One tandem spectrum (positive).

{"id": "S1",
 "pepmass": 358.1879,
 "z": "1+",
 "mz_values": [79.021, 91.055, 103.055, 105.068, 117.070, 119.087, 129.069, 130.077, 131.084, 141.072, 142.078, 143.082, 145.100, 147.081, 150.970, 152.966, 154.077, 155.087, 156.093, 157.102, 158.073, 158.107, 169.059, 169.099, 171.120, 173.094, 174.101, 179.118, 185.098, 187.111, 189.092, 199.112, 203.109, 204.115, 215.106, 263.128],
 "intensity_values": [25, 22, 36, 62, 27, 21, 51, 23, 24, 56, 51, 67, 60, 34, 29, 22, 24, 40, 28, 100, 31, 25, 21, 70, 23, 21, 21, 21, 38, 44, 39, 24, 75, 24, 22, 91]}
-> Fragment formulas: 263.128 C15H19O4+, 157.102 C12H13+, 105.068 C8H9+. Ion formula C17H28NO7+; adduct and structure open. Retention time: 1.9 min.

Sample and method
Instrument: Maxis II HD Bruker q-TOF
Study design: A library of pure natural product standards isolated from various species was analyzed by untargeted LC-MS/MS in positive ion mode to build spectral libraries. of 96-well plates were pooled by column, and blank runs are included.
Run details: run type: standard
Study: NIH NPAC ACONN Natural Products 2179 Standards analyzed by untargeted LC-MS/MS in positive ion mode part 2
Tags: Standards, Natural Products, NIH, Spectral libraries, Pure compounds
Repository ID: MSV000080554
